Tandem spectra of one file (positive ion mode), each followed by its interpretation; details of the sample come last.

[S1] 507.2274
- Tall (above 50% of base peak): 70.0643 [C4H8N+]; 181.0974 [C9H13N2O2+]; 120.0812 [C8H10N+]; 392.1636 [C19H26N3O4S+]; 56.0491 [C3H6N+]; 116.0705 [C5H10NO2+]
- Medium (15-50%): 245.0950 [C10H17N2O3S+]; 125.0712 [C6H9N2O+]; 263.1385 [C14H19N2O3+]; 328.1666 [C18H22N3O3+]
Assignment: Ion C24H35N4O6S+, likely [M+H]+ of C24H34N4O6S; structure open. Class: Polypeptides. Estimated probability 0.98. Retention time: 7.8 min.
Possible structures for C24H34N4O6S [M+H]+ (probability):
19% CS(=O)CCC(N)C(=O)N1CCCC1C(=O)NC(Cc1ccccc1)C(=O)N1CCCC1C(=O)O (in silico)
81% other

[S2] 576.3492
- Tall (above 50% of base peak): 110.0714 [C5H8N3+]; 70.0645 [C4H8N+]
- Medium (15-50%): 211.1440 [C11H19N2O2+]; 223.1552 [C11H19N4O+]; 251.1497; 178.1339 [C10H16N3+]; 326.2083; 116.0706 [C5H10NO2+]; 86.0960 [C5H12N+]
- Short (below 15%): 95.0608 [C5H7N2+]
Assignment: Ion C28H46N7O6+, likely [M+H]+ of C28H45N7O6; structure open. Class: Polypeptides. Estimated probability 0.98. Retention time: 7.9 min.
Possible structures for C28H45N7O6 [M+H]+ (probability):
30% CC(C)CC(NC(=O)C1CCCN1C(=O)C(CC(C)C)NC(=O)C(N)Cc1cnc[nH]1)C(=O)N1CCCC1C(=O)O
4% CC(C)CC(N)C(=O)NC(Cc1cnc[nH]1)C(=O)N1CCCC1C(=O)NC(CC(C)C)C(=O)N1CCCC1C(=O)O (in silico)
66% other

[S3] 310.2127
- Tall (above 50% of base peak): 70.0643 [C4H8N+]
- Medium (15-50%): 72.0804 [C4H10N+]; 61.0096
- Short (below 15%): 147.0761 [C5H11N2O3+]; 120.0810 [C8H10N+]; 148.0845; 84.0452 [C4H6NO+]; 56.0484; 244.1660 [C11H22N3O3+]; 264.1347
Assignment: Ion formula C16H28N3O3+; adduct and structure open. Estimated probability 0.95. Retention time: 7.9 min.

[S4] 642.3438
- Tall (above 50% of base peak): 70.0646 [C4H8N+]; 226.1185 [C10H16N3O3+]; 472.2404 [C20H34N5O8+]
- Medium (15-50%): 115.0873 [C5H11N2O+]; 84.0439 [C4H6NO+]; 86.0962 [C5H12N+]
- Short (below 15%): 355.1626; 72.0798; 473.2430; 198.1236 [C9H16N3O2+]
Assignment: Ion C28H48N7O10+, likely [M+H]+ of C28H47N7O10; structure open. Estimated probability 0.97. Retention time: 7.7 min.

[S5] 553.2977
- Tall (above 50% of base peak): 230.1138 [C9H16N3O4+]; 70.0646 [C4H8N+]
- Medium (15-50%): 72.0802 [C4H10N+]
- Short (below 15%): 231.1162; 86.0961 [C5H12N+]; 133.0612 [C4H9N2O3+]; 84.0442 [C4H6NO+]; 213.0868 [C9H13N2O4+]; 197.1279 [C10H17N2O2+]; 245.1140
Assignment: Ion formula C25H41N6O8+; adduct and structure open. Estimated probability 0.99. Retention time: 8.0 min.

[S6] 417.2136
- Tall (above 50% of base peak): 155.0813 [C7H11N2O2+]; 70.0644 [C4H8N+]; 127.0867 [C6H11N2O+]
- Medium (15-50%): 120.0806 [C8H10N+]; 116.0708 [C5H10NO2+]
- Short (below 15%): 156.0848; 274.1553 [C15H20N3O2+]; 217.1363; 302.1507; 71.0678
Assignment: Ion C21H29N4O5+, likely [M+H]+ of C21H28N4O5; structure open. Estimated probability 0.99. Retention time: 8.0 min.
Possible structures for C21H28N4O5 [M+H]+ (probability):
21% NCC(=O)N1CCCC1C(=O)NC(Cc1ccccc1)C(=O)N1CCCC1C(=O)O (in silico)
79% other

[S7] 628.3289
- Tall (above 50% of base peak): 70.0646 [C4H8N+]; 415.2191 [C18H31N4O7+]
- Medium (15-50%): 284.1240 [C12H18N3O5+]; 186.1235 [C8H16N3O2+]; 127.0870 [C6H11N2O+]; 72.0803 [C4H10N+]; 416.2217; 86.0961 [C5H12N+]; 155.0817 [C7H11N2O2+]; 214.1184 [C9H16N3O3+]
Assignment: Ion C27H46N7O10+, likely [M+H]+ of C27H45N7O10; structure open. Class: Carboxylic acids and derivatives. Estimated probability 0.91. Retention time: 7.6 min.

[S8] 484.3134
- Tall (above 50% of base peak): 70.0646 [C4H8N+]; 215.1394 [C10H19N2O3+]; 272.1607 [C12H22N3O4+]; 155.0817 [C7H11N2O2+]; 72.0801 [C4H10N+]
- Medium (15-50%): 86.0960 [C5H12N+]; 127.0869 [C6H11N2O+]; 185.1652 [C10H21N2O+]
- Short (below 15%): 213.1596 [C11H21N2O2+]; 273.1636
Assignment: Ion C23H42N5O6+, likely [M+H]+ of C23H41N5O6; structure open. Estimated probability 1.00. Retention time: 7.9 min.
Possible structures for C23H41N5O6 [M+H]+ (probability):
47% CC(C)CC(NC(=O)C(N)C(C)C)C(=O)NCC(=O)N1CCCC1C(=O)NC(C(=O)O)C(C)C
4% CCC(C)C(NC(=O)C(N)C(C)C)C(=O)NCC(=O)N1CCCC1C(=O)NC(C(=O)O)C(C)C (in silico)
4% CCC(C)C(N)C(=O)NC(C(=O)NCC(=O)N1CCCC1C(=O)NC(C(=O)O)C(C)C)C(C)C (in silico)
45% other

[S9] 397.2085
- Tall (above 50% of base peak): 70.0646 [C4H8N+]
- Medium (15-50%): 229.1548 [C11H21N2O3+]
- Short (below 15%): 266.1135 [C12H16N3O4+]; 183.1495 [C10H19N2O+]; 86.0959 [C5H12N+]; 84.0440 [C4H6NO+]; 71.0679; 351.2028; 230.1579; 169.0605
Assignment: Ion C18H29N4O6+, likely [M+H]+ of C18H28N4O6; structure open. Estimated probability 0.91. Retention time: 7.8 min.
Possible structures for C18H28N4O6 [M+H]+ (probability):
11% CCC(C)C(NC(=O)C1CCCN1C(=O)CNC(=O)C1CCC(=O)N1)C(=O)O (in silico)
3% CC(C)CC(NC(=O)C1CCCN1C(=O)CNC(=O)C1CCC(=O)N1)C(=O)O (in silico)
86% other

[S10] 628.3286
- Tall (above 50% of base peak): 70.0645 [C4H8N+]; 415.2198 [C18H31N4O7+]
- Medium (15-50%): 186.1240 [C8H16N3O2+]; 284.1242 [C12H18N3O5+]; 127.0869 [C6H11N2O+]; 155.0816 [C7H11N2O2+]; 416.2217; 214.1185 [C9H16N3O3+]
- Short (below 15%): 141.1021 [C7H13N2O+]; 72.0803 [C4H10N+]
Assignment: Ion C27H46N7O10+, likely [M+H]+ of C27H45N7O10; structure open. Class: Carboxylic acids and derivatives. Estimated probability 0.92. Retention time: 7.6 min.

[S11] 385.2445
- Tall (above 50% of base peak): 70.0644 [C4H8N+]
- Medium (15-50%): 155.0821 [C7H11N2O2+]; 127.0871 [C6H11N2O+]; 72.0800 [C4H10N+]
- Short (below 15%): 86.0965 [C5H12N+]; 215.1392 [C10H19N2O3+]; 229.1551 [C11H21N2O3+]; 226.1543 [C11H20N3O2+]; 84.0801 [C5H10N+]; 129.1019 [C6H13N2O+]
Assignment: Ion C18H33N4O5+, likely [M+H]+ of C18H32N4O5; structure open. Estimated probability 0.96. Retention time: 7.7 min.

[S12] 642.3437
- Tall (above 50% of base peak): 70.0645 [C4H8N+]; 226.1187 [C10H16N3O3+]
- Medium (15-50%): 472.2399 [C20H34N5O8+]; 84.0437 [C4H6NO+]; 115.0871 [C5H11N2O+]; 86.0966 [C5H12N+]
- Short (below 15%): 355.1617 [C15H23N4O6+]; 473.2422; 101.0709 [C4H9N2O+]; 72.0802 [C4H10N+]
Assignment: Ion C28H48N7O10+, likely [M+H]+ of C28H47N7O10; structure open. Estimated probability 0.97. Retention time: 7.7 min.

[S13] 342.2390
- Tall (above 50% of base peak): 229.1550 [C11H21N2O3+]; 70.0646 [C4H8N+]
- Medium (15-50%): 86.0960 [C5H12N+]
- Short (below 15%): 230.1581; 183.1496 [C10H19N2O+]; 211.1455; 126.0551 [C6H8NO2+]
Assignment: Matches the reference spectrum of diprotin A. Formula C17H31N3O4, ion [M+H]+, structure C(=O)(C(N)C(C)CC)N1CCCC1C(=O)NC(C(=O)O)C(C)CC. No standard was run, so an isomer is possible. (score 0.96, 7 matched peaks). Retention time: 7.9 min.

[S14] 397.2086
- Tall (above 50% of base peak): 70.0644 [C4H8N+]
- Medium (15-50%): 229.1547 [C11H21N2O3+]
- Short (below 15%): 183.1491 [C10H19N2O+]; 266.1139 [C12H16N3O4+]; 84.0437 [C4H6NO+]; 71.0677; 86.0964 [C5H12N+]; 169.0609; 238.1195; 230.1577
Assignment: Ion C18H29N4O6+, likely [M+H]+ of C18H28N4O6; structure open. Estimated probability 0.91. Retention time: 7.7 min.
Possible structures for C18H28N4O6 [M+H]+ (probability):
11% CCC(C)C(NC(=O)C1CCCN1C(=O)CNC(=O)C1CCC(=O)N1)C(=O)O (in silico)
3% CC(C)CC(NC(=O)C1CCCN1C(=O)CNC(=O)C1CCC(=O)N1)C(=O)O (in silico)
86% other

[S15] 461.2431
- Tall (above 50% of base peak): 229.1549 [C11H21N2O3+]; 70.0645 [C4H8N+]
- Medium (15-50%): 205.1008; 157.0970 [C7H13N2O2+]
- Short (below 15%): 230.1582; 74.0596 [C3H8NO+]; 61.0101 [C2H5S+]; 56.0489 [C3H6N+]; 112.0756 [C6H10NO+]; 71.0688
Assignment: Ion formula C20H37N4O6S+; adduct and structure open. Estimated probability 1.00. Retention time: 8.0 min.

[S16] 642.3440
- Tall (above 50% of base peak): 70.0647 [C4H8N+]; 472.2399 [C20H34N5O8+]; 226.1186 [C10H16N3O3+]
- Medium (15-50%): 84.0440 [C4H6NO+]; 115.0872 [C5H11N2O+]; 86.0958 [C5H12N+]; 473.2430; 101.0715 [C4H9N2O+]; 355.1614
- Short (below 15%): 72.0801 [C4H10N+]
Assignment: Ion C28H48N7O10+, likely [M+H]+ of C28H47N7O10; structure open. Estimated probability 0.96. Retention time: 7.7 min.

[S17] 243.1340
- Tall (above 50% of base peak): 84.0440 [C4H6NO+]; 86.0962 [C5H12N+]
- Medium (15-50%): 132.1014 [C6H14NO2+]; 70.0642 [C4H8N+]
- Short (below 15%): 56.0489 [C3H6N+]; 85.0469; 190.0887; 120.0827; 197.1259; 129.0641
Assignment: Ion formula C11H19N2O4+; adduct and structure open. May be an in-source fragment. Estimated probability 1.00. Retention time: 7.7 min.

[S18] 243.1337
- Tall (above 50% of base peak): 86.0961 [C5H12N+]; 84.0440 [C4H6NO+]
- Medium (15-50%): 197.1285 [C10H17N2O2+]; 132.1024 [C6H14NO2+]
- Short (below 15%): 56.0490 [C3H6N+]; 70.0646 [C4H8N+]; 103.0573; 130.0484; 183.0905; 85.0472
Assignment: Ion formula C11H19N2O4+; adduct and structure open. Class: Carboxylic acids and derivatives. May be an in-source fragment. Estimated probability 1.00. Retention time: 7.7 min.

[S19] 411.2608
- Tall (above 50% of base peak): 215.1389 [C10H19N2O3+]; 70.0644 [C4H8N+]
- Medium (15-50%): 197.1285 [C10H17N2O2+]; 298.1768 [C14H24N3O4+]; 169.1339 [C9H17N2O+]; 153.1024 [C8H13N2O+]; 181.0974 [C9H13N2O2+]
- Short (below 15%): 56.0488 [C3H6N+]; 112.1126 [C7H14N+]; 216.1423
Assignment: Ion C20H35N4O5+, likely [M+H]+ of C20H34N4O5; structure open. Estimated probability 0.98. Retention time: 7.7 min.

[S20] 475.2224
- Tall (above 50% of base peak): 229.1550 [C11H21N2O3+]; 70.0645 [C4H8N+]
- Medium (15-50%): 219.0803
- Short (below 15%): 230.1583; 171.0768 [C7H11N2O3+]; 61.0101 [C2H5S+]; 104.0530 [C4H10NS+]; 56.0490; 71.0679; 247.0754
Assignment: Ion formula C20H35N4O7S+; adduct and structure open. Estimated probability 1.00. Retention time: 8.0 min.

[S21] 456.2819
- Tall (above 50% of base peak): 70.0646 [C4H8N+]
- Medium (15-50%): 72.0803 [C4H10N+]; 226.1186 [C10H16N3O3+]; 197.1285 [C10H17N2O2+]; 357.2142 [C16H29N4O5+]; 169.1337 [C9H17N2O+]; 84.0442 [C4H6NO+]; 86.0956 [C5H12N+]; 101.0712 [C4H9N2O+]; 242.1503 [C11H20N3O3+]
Assignment: Ion C21H38N5O6+, likely [M+H]+ of C21H37N5O6; structure open. Estimated probability 0.98. Retention time: 7.8 min.

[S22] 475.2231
- Tall (above 50% of base peak): 229.1546 [C11H21N2O3+]; 70.0646 [C4H8N+]
- Medium (15-50%): 219.0798
- Short (below 15%): 171.0766 [C7H11N2O3+]; 230.1579; 61.0100 [C2H5S+]; 56.0489 [C3H6N+]; 183.1487; 71.0682; 104.0529
Assignment: Ion formula C20H35N4O7S+; adduct and structure open. Estimated probability 1.00. Retention time: 8.0 min.

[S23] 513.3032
- Tall (above 50% of base peak): 70.0646 [C4H8N+]; 229.1553 [C11H21N2O3+]; 186.0874 [C7H12N3O3+]
- Medium (15-50%): 72.0804 [C4H10N+]; 285.1564 [C12H21N4O4+]; 158.0927 [C6H12N3O2+]; 141.0661 [C6H9N2O2+]
- Short (below 15%): 230.1579; 113.0709 [C5H9N2O+]; 86.0957 [C5H12N+]
Assignment: Ion C23H41N6O7+, likely [M+H]+ of C23H40N6O7; structure open. Estimated probability 0.91. Retention time: 7.8 min.
Possible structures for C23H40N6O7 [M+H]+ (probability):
10% CCC(C)C(NC(=O)C1CCCN1C(=O)C(NC(=O)C(C)NC(=O)C(N)CC(N)=O)C(C)C)C(=O)O (in silico)
4% CC(C)CC(NC(=O)C1CCCN1C(=O)C(NC(=O)C(C)NC(=O)C(N)CC(N)=O)C(C)C)C(=O)O (in silico)
86% other

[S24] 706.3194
- Tall (above 50% of base peak): 70.0645 [C4H8N+]; 428.2142 [C18H30N5O7+]
- Medium (15-50%): 429.2171; 120.0812 [C8H10N+]
- Short (below 15%): 115.0869 [C5H11N2O+]; 279.1172; 331.1605; 110.0707 [C5H8N3+]; 217.0818 [C8H13N2O5+]; 101.0714 [C4H9N2O+]
Assignment: Ion C32H48N7O9S+, likely [M+H]+ of C32H47N7O9S; structure open. Estimated probability 0.91. Retention time: 7.8 min.
Possible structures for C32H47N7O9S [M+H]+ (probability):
22% CSCCC(N)C(=O)NC(Cc1ccccc1)C(=O)N1CCCC1C(=O)N1CCCC1C(=O)NC(CCC(N)=O)C(=O)NC(CO)C(=O)O (in silico)
78% other

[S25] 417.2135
- Tall (above 50% of base peak): 155.0816 [C7H11N2O2+]; 70.0646 [C4H8N+]; 127.0867 [C6H11N2O+]
- Medium (15-50%): 120.0813 [C8H10N+]; 116.0705 [C5H10NO2+]
- Short (below 15%): 156.0856; 217.1363; 86.0957 [C5H12N+]; 274.1558 [C15H20N3O2+]; 302.1516
Assignment: Ion C21H29N4O5+, likely [M+H]+ of C21H28N4O5; structure open. Class: Polypeptides. Estimated probability 0.99. Retention time: 8.0 min.
Possible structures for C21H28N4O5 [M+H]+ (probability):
21% NCC(=O)N1CCCC1C(=O)NC(Cc1ccccc1)C(=O)N1CCCC1C(=O)O (in silico)
79% other

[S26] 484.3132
- Tall (above 50% of base peak): 70.0647 [C4H8N+]; 215.1389 [C10H19N2O3+]; 272.1606 [C12H22N3O4+]
- Medium (15-50%): 155.0815 [C7H11N2O2+]; 72.0800 [C4H10N+]; 86.0958 [C5H12N+]; 127.0867 [C6H11N2O+]; 185.1648 [C10H21N2O+]
- Short (below 15%): 213.1607 [C11H21N2O2+]; 273.1644
Assignment: Ion C23H42N5O6+, likely [M+H]+ of C23H41N5O6; structure open. Estimated probability 0.99. Retention time: 7.9 min.
Possible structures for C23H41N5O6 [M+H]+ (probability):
47% CC(C)CC(NC(=O)C(N)C(C)C)C(=O)NCC(=O)N1CCCC1C(=O)NC(C(=O)O)C(C)C
4% CCC(C)C(NC(=O)C(N)C(C)C)C(=O)NCC(=O)N1CCCC1C(=O)NC(C(=O)O)C(C)C (in silico)
4% CCC(C)C(N)C(=O)NC(C(=O)NCC(=O)N1CCCC1C(=O)NC(C(=O)O)C(C)C)C(C)C (in silico)
45% other

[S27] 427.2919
- Tall (above 50% of base peak): 215.1392 [C10H19N2O3+]; 70.0646 [C4H8N+]
- Medium (15-50%): 72.0802 [C4H10N+]; 86.0960 [C5H12N+]; 185.1648 [C10H21N2O+]
- Short (below 15%): 216.1419; 213.1608 [C11H21N2O2+]; 128.1069; 71.0683; 169.1343
Assignment: Ion C21H39N4O5+, likely [M+H]+ of C21H38N4O5; structure open. Class: Polypeptides. Estimated probability 0.98. Retention time: 8.1 min.
Possible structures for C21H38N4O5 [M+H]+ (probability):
15% CC(C)CC(NC(=O)C(N)C(C)C)C(=O)N1CCCC1C(=O)NC(C(=O)O)C(C)C
7% CCC(C)C(NC(=O)C(N)C(C)C)C(=O)N1CCCC1C(=O)NC(C(=O)O)C(C)C (in silico)
78% other

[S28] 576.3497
- Tall (above 50% of base peak): 110.0715 [C5H8N3+]; 211.1441 [C11H19N2O2+]; 251.1506 [C12H19N4O2+]; 70.0646 [C4H8N+]; 223.1555 [C11H19N4O+]
- Medium (15-50%): 178.1341 [C10H16N3+]; 116.0707 [C5H10NO2+]; 326.2081; 183.1491 [C10H19N2O+]; 576.3498 [C28H46N7O6+ (precursor)]
Assignment: Ion C28H46N7O6+, likely [M+H]+ of C28H45N7O6; structure open. Estimated probability 0.98. Retention time: 7.9 min.
Possible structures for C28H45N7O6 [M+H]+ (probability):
30% CC(C)CC(NC(=O)C1CCCN1C(=O)C(CC(C)C)NC(=O)C(N)Cc1cnc[nH]1)C(=O)N1CCCC1C(=O)O
4% CC(C)CC(N)C(=O)NC(Cc1cnc[nH]1)C(=O)N1CCCC1C(=O)NC(CC(C)C)C(=O)N1CCCC1C(=O)O (in silico)
66% other

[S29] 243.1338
- Tall (above 50% of base peak): 84.0437 [C4H6NO+]; 86.0959 [C5H12N+]
- Medium (15-50%): 132.1019 [C6H14NO2+]
- Short (below 15%): 197.1284 [C10H17N2O2+]; 56.0490 [C3H6N+]; 87.0995; 85.0472; 141.0663; 129.0659
Assignment: Ion formula C11H19N2O4+; adduct and structure open. Estimated probability 1.00. Retention time: 7.6 min.

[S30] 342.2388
- Tall (above 50% of base peak): 229.1547 [C11H21N2O3+]; 70.0645 [C4H8N+]
- Medium (15-50%): 86.0958 [C5H12N+]
- Short (below 15%): 230.1579; 183.1486 [C10H19N2O+]; 211.1439 [C11H19N2O2+]; 69.0693 [C5H9+]; 71.0680; 126.0552 [C6H8NO2+]
Assignment: Neutral formula C17H31N3O4 ([M+H]+); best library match diprotin A, SMILES CCC(C)C(N)C(=O)N1CCCC1C(=O)NC(C(=O)O)C(C)CC. A positional isomer or stereoisomer could give the same spectrum. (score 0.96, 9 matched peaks). Retention time: 7.9 min.

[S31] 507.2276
- Tall (above 50% of base peak): 70.0649 [C4H8N+]; 120.0808 [C8H10N+]
- Medium (15-50%): 181.0970 [C9H13N2O2+]; 392.1642 [C19H26N3O4S+]; 56.0488 [C3H6N+]; 116.0709 [C5H10NO2+]; 245.0956; 125.0709 [C6H9N2O+]; 263.1393 [C14H19N2O3+]; 255.1125
Assignment: Ion C24H35N4O6S+, likely [M+H]+ of C24H34N4O6S; structure open. Class: Polypeptides. Estimated probability 0.98. Retention time: 7.8 min.
Possible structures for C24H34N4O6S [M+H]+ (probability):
19% CS(=O)CCC(N)C(=O)N1CCCC1C(=O)NC(Cc1ccccc1)C(=O)N1CCCC1C(=O)O (in silico)
81% other

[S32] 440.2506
- Tall (above 50% of base peak): 70.0647 [C4H8N+]; 244.1299 [C10H18N3O4+]
- Short (below 15%): 130.0493 [C5H8NO3+]; 147.0766 [C5H11N2O3+]; 169.1327; 84.0434; 217.1176 [C9H17N2O4+]; 86.0960 [C5H12N+]; 72.0807 [C4H10N+]; 197.1288 [C10H17N2O2+]
Assignment: Ion C20H34N5O6+, likely [M+H]+ of C20H33N5O6; structure open. Estimated probability 0.95. Retention time: 7.9 min.
Possible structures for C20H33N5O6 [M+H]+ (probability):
22% CC(C)C(NC(=O)C1CCCN1)C(=O)N1CCCC1C(=O)NC(CCC(N)=O)C(=O)O (in silico)
78% other

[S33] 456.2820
- Tall (above 50% of base peak): 70.0644 [C4H8N+]
- Medium (15-50%): 72.0802 [C4H10N+]; 357.2134 [C16H29N4O5+]; 226.1187 [C10H16N3O3+]; 84.0438 [C4H6NO+]; 197.1291 [C10H17N2O2+]
- Short (below 15%): 169.1335 [C9H17N2O+]; 86.0959 [C5H12N+]; 101.0715 [C4H9N2O+]; 242.1498 [C11H20N3O3+]
Assignment: Ion C21H38N5O6+, likely [M+H]+ of C21H37N5O6; structure open. Estimated probability 0.98. Retention time: 7.8 min.

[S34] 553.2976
- Tall (above 50% of base peak): 230.1136 [C9H16N3O4+]; 70.0644 [C4H8N+]
- Medium (15-50%): 72.0801 [C4H10N+]
- Short (below 15%): 231.1160; 86.0964 [C5H12N+]; 84.0435; 133.0612 [C4H9N2O3+]; 213.0879; 197.1293; 71.0680
Assignment: Ion formula C25H41N6O8+; adduct and structure open. Estimated probability 0.99. Retention time: 8.0 min.

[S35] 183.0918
- Tall (above 50% of base peak): 183.0920 [C12H11N2+ (precursor)]
- Medium (15-50%): 115.0544 [C9H7+]
- Short (below 15%): 141.0570 [C10H7N+•]; 89.0384 [C7H5+]; 140.0489 [C10H6N+]; 168.0681 [C11H8N2+•]; 116.0570; 154.0657 [C11H8N+]; 181.0766; 128.0625
Assignment: Putatively Harman (C12H10N2, [M+H]+): Cc1nccc2c1[nH]c1ccccc12 Isomers are not excluded. Retention time: 8.0 min.

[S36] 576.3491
- Tall (above 50% of base peak): 110.0715 [C5H8N3+]; 211.1443 [C11H19N2O2+]
- Medium (15-50%): 70.0645 [C4H8N+]; 251.1507 [C12H19N4O2+]; 223.1555 [C11H19N4O+]; 178.1340 [C10H16N3+]; 326.2080; 116.0706 [C5H10NO2+]; 183.1493 [C10H19N2O+]; 86.0958 [C5H12N+]
Assignment: Ion C28H46N7O6+, likely [M+H]+ of C28H45N7O6; structure open. Estimated probability 0.98. Retention time: 7.9 min.
Possible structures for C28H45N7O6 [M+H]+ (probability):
30% CC(C)CC(NC(=O)C1CCCN1C(=O)C(CC(C)C)NC(=O)C(N)Cc1cnc[nH]1)C(=O)N1CCCC1C(=O)O
4% CC(C)CC(N)C(=O)NC(Cc1cnc[nH]1)C(=O)N1CCCC1C(=O)NC(CC(C)C)C(=O)N1CCCC1C(=O)O (in silico)
66% other

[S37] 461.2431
- Tall (above 50% of base peak): 229.1550 [C11H21N2O3+]; 70.0644 [C4H8N+]
- Medium (15-50%): 157.0974 [C7H13N2O2+]; 205.1009
- Short (below 15%): 230.1579; 74.0595 [C3H8NO+]; 61.0099 [C2H5S+]; 104.0537 [C4H10NS+]; 101.0712 [C4H9N2O+]; 86.0956 [C5H12N+]
Assignment: Ion formula C20H37N4O6S+; adduct and structure open. Estimated probability 1.00. Retention time: 8.0 min.

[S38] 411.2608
- Tall (above 50% of base peak): 70.0647 [C4H8N+]; 215.1394 [C10H19N2O3+]
- Medium (15-50%): 197.1286 [C10H17N2O2+]; 56.0491 [C3H6N+]; 169.1335 [C9H17N2O+]; 153.1025 [C8H13N2O+]; 298.1765 [C14H24N3O4+]; 181.0973 [C9H13N2O2+]; 112.1120 [C7H14N+]
- Short (below 15%): 86.0958 [C5H12N+]
Assignment: Ion C20H35N4O5+, likely [M+H]+ of C20H34N4O5; structure open. Estimated probability 0.97. Retention time: 7.7 min.

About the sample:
Species: Pseudomonas aeruginosa
Mass spectrometer: timsTOF Pro
Material: bacterial cell pellet
Medium: LB medium
Strain: isolate ESP067
Time: grown to OD600 about 2
Method: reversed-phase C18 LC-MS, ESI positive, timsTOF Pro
Extract: methanol
Title: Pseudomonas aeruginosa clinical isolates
Tags: Pseudomonas aeruginosa
